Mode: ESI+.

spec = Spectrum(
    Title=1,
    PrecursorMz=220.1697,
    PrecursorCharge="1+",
    ions=[(220.1698, 100, "C14H22NO+ (precursor)"), (105.0710, 21, "C8H9+"), (122.0971, 18, "C8H12N+ (C6H10O lost)"), (99.0681, 2), (122.0616, 2, "C7H8NO+ (C7H14 lost)"), (106.0684, 2), (133.1045, 2), (105.0442, 2), (205.0330, 2), (110.9747, 2), (123.1027, 2), (202.1334, 2), (215.1334, 2), (116.1056, 1, "C6H14NO+"), (123.0863, 1), (215.0836, 1), (116.0789, 1), (113.0483, 1), (185.1022, 1)]
)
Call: Ion C14H22NO+, likely [M+H]+ of C14H21NO; structure open. Elutes at 4.8 min.
Chance of each structure for C14H21NO [M+H]+: 0.13 3-methyl-N-(2-phenylethyl)pentanamide, CCC(C)CC(=O)NCCc1ccccc1 | 0.09 Phenylethylamide 219.2, CCCCCC(=O)NCCc1ccccc1 | 0.78 other

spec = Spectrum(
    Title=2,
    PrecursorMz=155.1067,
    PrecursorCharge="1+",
    ions=[(109.1018, 100, "C8H13+ (CH2O2 lost)"), (155.1043, 12), (110.1065, 11), (119.0864, 8, "C9H11+ (2 H2O lost)"), (95.0887, 4), (111.0827, 4), (137.0932, 4), (91.0556, 3)]
)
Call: Ion C9H15O2+, likely [M+H]+ of C9H14O2; structure open. Elutes at 3.3 min.
Chance of each structure for C9H14O2 [M+H]+: 0.43 2-nonen-4-olide, CCCCCC1C=CC(=O)O1 | 0.05 2-butan-2-yl-2,3-dihydropyran-6-one, CCC(C)C1CC=CC(=O)O1 | 0.03 2-butyl-3-methyl-2H-furan-5-one, CCCCC1OC(=O)C=C1C | 0.49 other

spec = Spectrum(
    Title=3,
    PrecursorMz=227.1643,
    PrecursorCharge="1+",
    ions=[(227.1625, 100, "C13H23O3+ (precursor)"), (209.1534, 92, "C13H21O2+ (H2O lost)"), (127.1128, 92, "C8H15O+"), (191.1452, 31, "C13H19O+ (2 H2O lost)"), (109.0993, 29), (127.0751, 18, "C7H11O2+"), (151.1080, 15), (123.0792, 14, "C8H11O+"), (173.1337, 12, "C13H17+ (3 H2O lost)"), (167.1447, 11, "C11H19O+ (C2H4O2 lost)"), (125.0943, 10), (209.0920, 9), (191.1160, 9), (97.0606, 9), (149.0630, 8), (128.1158, 7), (211.1016, 7), (107.0851, 6, "C8H11+"), (110.1003, 6), (99.0384, 5), (210.1403, 5), (192.1503, 5), (210.1210, 5), (211.1318, 4, "C12H19O3+ (CH4 lost)"), (150.0334, 4), (133.1033, 4), (165.1313, 4), (110.0694, 4)]
)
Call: Ion C13H23O3+, likely [M+H]+ of C13H22O3; structure open. Elutes at 3.0 min.

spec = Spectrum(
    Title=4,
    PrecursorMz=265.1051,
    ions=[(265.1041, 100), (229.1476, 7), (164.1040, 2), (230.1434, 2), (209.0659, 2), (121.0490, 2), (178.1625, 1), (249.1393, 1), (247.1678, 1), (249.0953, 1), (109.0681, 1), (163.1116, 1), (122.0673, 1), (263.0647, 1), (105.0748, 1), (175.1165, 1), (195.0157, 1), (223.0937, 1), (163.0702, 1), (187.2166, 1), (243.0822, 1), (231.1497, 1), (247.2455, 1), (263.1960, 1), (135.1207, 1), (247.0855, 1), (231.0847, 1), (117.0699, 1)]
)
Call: No annotation. Elutes at 3.5 min.

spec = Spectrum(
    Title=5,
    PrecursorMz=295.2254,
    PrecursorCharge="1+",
    ions=[(277.2178, 100, "C18H29O2+ (H2O lost)"), (278.2158, 25), (95.0864, 18, "C7H11+"), (293.2139, 18), (189.1090, 15), (276.2073, 14), (177.1280, 13, "C12H17O+"), (275.2046, 10), (173.1286, 9), (151.1135, 8, "C10H15O+"), (125.0937, 8), (279.2399, 8), (259.2070, 8, "C18H27O+ (2 H2O lost)"), (121.1021, 7, "C9H13+"), (261.2188, 7), (171.0955, 7), (223.1381, 7), (163.1120, 7, "C11H15O+"), (233.2286, 7, "C17H29+ (CH2O3 lost)"), (161.1304, 6), (205.1201, 6), (91.0524, 6), (190.1212, 6), (93.0663, 6), (149.1367, 6), (249.2191, 6, "C17H29O+ (CH2O2 lost)"), (111.0702, 5), (119.0867, 5, "C9H11+")]
)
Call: The ion is C18H31O3+. Elutes at 5.0 min.

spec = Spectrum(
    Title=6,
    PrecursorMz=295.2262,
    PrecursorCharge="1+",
    ions=[(277.2134, 100, "C18H29O2+ (H2O lost)"), (295.2251, 43, "C18H31O3+ (precursor)"), (293.2090, 28), (189.1104, 22), (278.2247, 21), (179.1443, 12, "C12H19O+"), (151.1148, 12), (259.2010, 11), (161.1319, 10, "C12H17+"), (177.1325, 10), (99.0821, 9, "C6H11O+"), (279.2326, 9), (95.0859, 9, "C7H11+"), (163.1140, 9), (276.2040, 9), (133.1014, 8, "C10H13+"), (241.1929, 8, "C18H25+ (3 H2O lost)"), (109.1021, 6, "C8H13+"), (93.0721, 6), (207.1688, 6), (171.1058, 6), (97.1009, 6, "C7H13+"), (107.0859, 5, "C8H11+"), (91.0551, 5, "C7H7+"), (293.1571, 5), (125.0958, 5, "C8H13O+"), (105.0688, 5, "C8H9+"), (125.0825, 5)]
)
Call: The ion is C18H31O3+. Elutes at 5.9 min.

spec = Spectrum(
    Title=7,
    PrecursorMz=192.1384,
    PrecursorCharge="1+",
    ions=[(192.1382, 100, "C12H18NO+ (precursor)"), (122.0975, 20, "C8H12N+ (C4H6O lost)"), (105.0705, 18, "C8H9+ (C4H9NO lost)"), (123.0993, 3), (88.0775, 1, "C4H10NO+"), (106.0715, 1), (122.0574, 1)]
)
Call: Ion C12H18NO+, likely [M+H]+ of C12H17NO; structure open. Elutes at 3.8 min.
Chance of each structure for C12H17NO [M+H]+: 0.24 N-Phenethylisobutyramide, CC(C)C(=O)NCCc1ccccc1 | 0.13 C4 0 N-Acyl 2-phenylethylamine, CCCC(=O)NCCc1ccccc1 | 0.63 other

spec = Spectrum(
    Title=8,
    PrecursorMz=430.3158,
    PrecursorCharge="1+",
    ions=[(412.3057, 100, "C23H42NO5+ (H2O lost)"), (148.0620, 34, "C5H10NO4+"), (130.0500, 26, "C5H8NO3+"), (413.3089, 21), (102.0556, 7, "C4H8NO2+"), (265.2505, 5, "C18H33O+"), (394.2943, 4, "C23H40NO4+ (2 H2O lost)"), (430.3172, 4, "C23H44NO6+ (precursor)"), (414.3074, 3), (247.2488, 3)]
)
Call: Ion C23H44NO6+, likely [M+H]+ of C23H43NO6; structure open. Elutes at 5.6 min.
Chance of each structure for C23H43NO6 [M+H]+: 0.30 2-(12-hydroxyoctadecanoylamino)pentanedioic acid, CCCCCCC(O)CCCCCCCCCCC(=O)NC(CCC(=O)O)C(=O)O | 0.09 3-hydroxyoctadecanoyl glutamic acid, CCCCCCCCCCCCCCCC(O)CC(=O)NC(CCC(=O)O)C(=O)O (in silico) | 0.61 other

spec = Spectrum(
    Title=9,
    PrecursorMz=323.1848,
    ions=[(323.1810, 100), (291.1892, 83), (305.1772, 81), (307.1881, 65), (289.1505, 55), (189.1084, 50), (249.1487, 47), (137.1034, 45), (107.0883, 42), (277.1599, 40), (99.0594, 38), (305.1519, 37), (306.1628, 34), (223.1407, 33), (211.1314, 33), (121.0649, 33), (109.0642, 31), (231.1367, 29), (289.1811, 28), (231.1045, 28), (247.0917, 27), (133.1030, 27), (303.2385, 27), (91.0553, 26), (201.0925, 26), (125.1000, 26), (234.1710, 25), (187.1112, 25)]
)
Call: No confident match or formula. Elutes at 4.8 min.

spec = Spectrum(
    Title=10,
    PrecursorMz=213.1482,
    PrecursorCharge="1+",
    ions=[(195.1387, 100, "C12H19O2+ (H2O lost)"), (213.1476, 36, "C12H21O3+ (precursor)"), (196.1428, 33), (159.1196, 28), (149.1325, 23, "C11H17+ (CH2O2 + H2O lost)"), (177.1273, 22, "C12H17O+ (2 H2O lost)"), (150.0693, 17), (93.0746, 15), (111.0789, 11, "C7H11O+"), (149.0933, 10), (135.1249, 9), (95.0855, 9, "C7H11+"), (99.0825, 9), (153.0945, 8), (109.0651, 8, "C7H9O+"), (165.1261, 8, "C11H17O+ (CH4O2 lost)"), (151.0628, 8), (195.0969, 8), (131.0840, 8, "C10H11+ (C2H10O3 lost)"), (133.1015, 7, "C10H13+ (C2H8O3 lost)"), (167.1452, 7), (161.0452, 7), (139.0757, 6, "C8H11O2+ (C4H10O lost)"), (135.0959, 6), (139.1113, 6, "C9H15O+ (C3H6O2 lost)"), (124.0361, 6), (106.0371, 6), (151.1075, 6)]
)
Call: The ion is C12H21O3+. Elutes at 5.3 min.

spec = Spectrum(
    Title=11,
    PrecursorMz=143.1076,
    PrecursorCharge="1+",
    ions=[(125.0963, 100, "C8H13O+ (H2O lost)"), (143.1067, 69, "C8H15O2+ (precursor)"), (97.1004, 60, "C7H13+ (CH2O2 lost)"), (83.0838, 14, "C6H11+ (C2H4O2 lost)"), (98.1056, 10), (126.0946, 10), (97.0713, 5), (95.0870, 5, "C7H11+ (CH4O2 lost)"), (96.0875, 3), (107.0768, 3), (79.0540, 3), (126.0665, 2), (124.9289, 2)]
)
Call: Ion C8H15O2+, likely [M+H]+ of C8H14O2; structure open. Elutes at 2.7 min.
Chance of each structure for C8H14O2 [M+H]+: 0.29 CCCC1CCCC(=O)O1 | 0.12 gamma-Octanolactone, CCCCC1CCC(=O)O1 | 0.59 other

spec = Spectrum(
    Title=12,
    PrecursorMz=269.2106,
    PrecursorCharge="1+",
    ions=[(251.1997, 100, "C16H27O2+ (H2O lost)"), (155.1076, 49, "C9H15O2+"), (269.2092, 19, "C16H29O3+ (precursor)"), (141.0918, 17, "C8H13O2+"), (95.0865, 14, "C7H11+"), (252.2053, 13), (223.2083, 11), (142.0921, 11), (93.0662, 7), (113.0946, 7, "C7H13O+"), (156.1106, 7), (233.1944, 6), (205.1911, 6), (173.1156, 5, "C9H17O3+ (C7H12 lost)"), (125.1009, 5), (143.1129, 5), (149.1327, 5, "C11H17+"), (107.0823, 5), (109.1019, 4, "C8H13+"), (267.1590, 4), (127.0721, 4), (141.1291, 4, "C9H17O+"), (127.1173, 4), (123.1159, 4, "C9H15+"), (81.0753, 4), (253.2148, 4), (99.0810, 4), (96.0909, 3)]
)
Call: The ion is C16H29O3+. Elutes at 5.7 min.

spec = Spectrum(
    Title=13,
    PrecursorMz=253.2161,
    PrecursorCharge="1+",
    ions=[(235.2077, 100, "C16H27O+ (H2O lost)"), (217.1948, 95, "C16H25+ (2 H2O lost)"), (253.2142, 52, "C16H29O2+ (precursor)"), (236.2094, 34), (111.1185, 24, "C8H15+"), (161.1296, 20), (133.1031, 18), (97.1016, 17, "C7H13+"), (95.0869, 17, "C7H11+"), (179.1452, 17, "C12H19O+ (C4H10O lost)"), (171.1427, 14), (151.1123, 14, "C10H15O+"), (125.1305, 11), (147.1167, 11), (193.1947, 11, "C14H25+ (C2H4O2 lost)"), (125.1016, 10), (109.1006, 10, "C8H13+"), (165.1217, 10), (155.1093, 10), (135.1117, 10), (121.1053, 9), (127.0795, 9), (218.1997, 9), (141.0917, 8, "C8H13O2+"), (175.1441, 7), (183.1412, 7), (197.1553, 7, "C12H21O2+ (C4H8 lost)"), (123.1224, 7)]
)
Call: The ion is C16H29O2+. Elutes at 5.5 min.

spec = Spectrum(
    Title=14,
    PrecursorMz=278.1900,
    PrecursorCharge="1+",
    ions=[(278.1904, 100, "C20H24N+ (precursor)"), (233.1327, 16, "C18H17+ (C2H7N lost)"), (191.0847, 6, "C15H11+ (C5H13N lost)"), (218.1098, 5), (91.0542, 4, "C7H7+"), (117.0711, 4, "C9H9+"), (105.0710, 4, "C8H9+"), (179.0833, 3), (203.0864, 3), (234.1337, 2), (205.1052, 2), (155.0879, 1), (192.0877, 1), (204.0942, 1), (129.0740, 1), (206.1035, 1), (193.1004, 1, "C15H13+ (C5H11N lost)"), (217.1062, 1), (105.0495, 1), (190.0834, 1), (178.0778, 1), (202.0807, 1), (194.1015, 1), (231.1192, 1), (156.0953, 1), (219.1014, 1), (115.0532, 1), (203.0351, 1)]
)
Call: The ion is C20H24N+. Elutes at 4.1 min.

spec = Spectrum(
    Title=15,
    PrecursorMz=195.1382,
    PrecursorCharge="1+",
    ions=[(195.1382, 100, "C12H19O2+ (precursor)"), (93.0711, 15, "C7H9+"), (177.1272, 13, "C12H17O+ (H2O lost)"), (149.1304, 11), (95.0875, 10), (135.1186, 7, "C10H15+ (C2H4O2 lost)"), (159.1208, 7), (107.0851, 5, "C8H11+ (C4H8O2 lost)"), (121.1016, 5, "C9H13+ (C3H6O2 lost)"), (91.0559, 4, "C7H7+"), (131.0859, 4, "C10H11+ (C2H8O2 lost)"), (117.0699, 4, "C9H9+ (C3H10O2 lost)"), (178.1203, 3), (148.0746, 3), (92.0588, 3), (109.1041, 2), (150.1385, 2), (131.0517, 2), (79.0548, 2, "C6H7+"), (111.0805, 2, "C7H11O+ (C5H8O lost)"), (149.0965, 2, "C10H13O+ (C2H6O lost)"), (167.1341, 2), (111.0608, 2), (132.0501, 2), (133.1054, 2), (110.0626, 2), (177.0825, 2), (160.1156, 2)]
)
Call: The ion is C12H19O2+. Elutes at 6.0 min.

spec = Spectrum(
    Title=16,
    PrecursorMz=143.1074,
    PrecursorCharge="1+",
    ions=[(125.0945, 100, "C8H13O+ (H2O lost)"), (143.1050, 77, "C8H15O2+ (precursor)"), (97.1004, 31, "C7H13+ (CH2O2 lost)"), (126.0908, 23), (91.0566, 14), (83.0859, 11, "C6H11+ (C2H4O2 lost)"), (84.0859, 10), (99.0817, 6, "C6H11O+ (C2H4O lost)"), (84.9180, 3)]
)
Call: The ion is C8H15O2+. May be an in-source fragment. Elutes at 3.1 min.

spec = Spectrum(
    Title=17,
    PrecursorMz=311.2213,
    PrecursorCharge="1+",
    ions=[(293.2102, 100, "C18H29O3+ (H2O lost)"), (275.2018, 52, "C18H27O2+ (2 H2O lost)"), (125.0965, 36, "C8H13O+"), (189.1128, 29, "C9H17O4+"), (311.2199, 24, "C18H31O4+ (precursor)"), (294.2191, 21), (309.1876, 12), (291.1954, 12), (257.1881, 10, "C18H25O+ (3 H2O lost)"), (211.1308, 7, "C12H19O3+"), (163.1142, 7), (93.0734, 7), (276.2091, 6), (161.0924, 6), (95.0867, 6, "C7H11+"), (265.2243, 6), (223.1364, 6), (97.1030, 6, "C7H13+"), (107.0874, 5, "C8H11+"), (191.1408, 5), (172.1363, 5), (293.1509, 5), (277.2145, 5), (123.1176, 5, "C9H15+"), (109.0664, 5, "C7H9O+"), (149.0907, 5), (173.1339, 5), (95.0507, 4, "C6H7O+")]
)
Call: The ion is C18H31O4+. Elutes at 4.8 min.

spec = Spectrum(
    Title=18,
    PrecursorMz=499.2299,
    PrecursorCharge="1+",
    ions=[(261.1098, 100), (497.3210, 21), (497.2607, 15), (411.1873, 13), (335.1886, 13, "C19H27O5+"), (262.1162, 11), (497.1975, 10), (378.1942, 10), (258.1905, 9), (497.3805, 9), (124.1213, 8), (234.0493, 8), (227.0567, 8, "C10H11O6+"), (133.0860, 7, "C6H13O3+"), (134.0870, 7), (157.1046, 7), (194.1289, 7), (178.0930, 7), (153.0836, 7), (211.1078, 7, "C13H16NaO+"), (225.1192, 7), (259.0919, 7, "C13H16NaO4+"), (352.2121, 7), (482.2944, 7), (177.1186, 7), (329.1582, 7), (267.1560, 6, "C13H24NaO4+"), (291.1227, 6)]
)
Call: Ion C26H36NaO8+, likely [2M+Na]+ of C13H18O4; structure open. This ion alone may not settle the call. Elutes at 4.0 min.

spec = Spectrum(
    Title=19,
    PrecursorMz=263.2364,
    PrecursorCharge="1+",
    ions=[(263.2379, 100, "C18H31O+ (precursor)"), (245.2269, 39, "C18H29+ (H2O lost)"), (95.0862, 15, "C7H11+"), (109.1052, 10), (246.2332, 10), (119.0860, 7, "C9H11+"), (179.1783, 7, "C13H23+ (C5H8O lost)"), (135.1192, 7), (105.0699, 5, "C8H9+"), (121.0956, 4), (177.1416, 4), (105.0377, 4), (109.0614, 3), (189.1686, 3), (111.0748, 3), (147.1120, 3), (177.1738, 3), (107.0886, 3), (163.1566, 3), (162.1598, 3), (175.0955, 3), (206.1964, 3), (149.1303, 3), (165.1765, 3), (93.0737, 3), (141.1245, 3), (151.1432, 3), (182.1466, 2)]
)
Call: The ion is C18H31O+. Elutes at 6.2 min.

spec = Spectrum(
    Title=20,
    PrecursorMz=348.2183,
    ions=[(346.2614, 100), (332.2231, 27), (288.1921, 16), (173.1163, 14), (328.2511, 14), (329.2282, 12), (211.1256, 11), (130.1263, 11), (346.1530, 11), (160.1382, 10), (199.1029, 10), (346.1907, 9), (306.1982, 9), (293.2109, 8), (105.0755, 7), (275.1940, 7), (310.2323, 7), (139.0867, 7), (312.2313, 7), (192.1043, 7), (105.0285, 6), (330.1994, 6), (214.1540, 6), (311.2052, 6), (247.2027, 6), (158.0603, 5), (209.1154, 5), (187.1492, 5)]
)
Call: Unknown. Elutes at 3.4 min.

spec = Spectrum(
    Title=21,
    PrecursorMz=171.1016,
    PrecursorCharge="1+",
    ions=[(125.0972, 100, "C8H13O+ (CH2O2 lost)"), (97.1020, 61, "C7H13+ (C2H2O3 lost)"), (107.0878, 18), (126.1006, 7), (83.0856, 6, "C6H11+ (C3H4O3 lost)"), (171.1023, 6, "C9H15O3+ (precursor)"), (98.1048, 5), (153.0928, 4, "C9H13O2+ (H2O lost)"), (135.0807, 3), (143.1072, 3), (108.0875, 2), (111.0785, 2)]
)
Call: The ion is C9H15O3+. Elutes at 3.1 min.

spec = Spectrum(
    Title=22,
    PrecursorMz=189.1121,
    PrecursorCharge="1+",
    ions=[(189.1118, 100, "C9H17O4+ (precursor)"), (125.0966, 12, "C8H13O+ (CH2O2 + H2O lost)"), (171.1014, 11, "C9H15O3+ (H2O lost)"), (97.1031, 6), (107.0873, 2, "C8H11+ (CH6O4 lost)"), (143.1077, 1, "C8H15O2+ (CH2O2 lost)"), (126.1046, 1), (153.0921, 1, "C9H13O2+ (2 H2O lost)"), (97.0812, 1), (161.0977, 1), (91.0488, 1), (90.0416, 1)]
)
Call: Level 2: Azelaic acid | C9H16O4 | [M+H]+ | O=C(O)CCCCCCCC(=O)O. Elutes at 3.1 min.

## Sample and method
Organism or sample type: Homo sapiens
MS platform: maXis
Treatment: decomposition of donor body outdoors
Material: skin swab
Method: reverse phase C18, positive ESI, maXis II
Clinical group: deceased
Extract: 80% methanol
Title: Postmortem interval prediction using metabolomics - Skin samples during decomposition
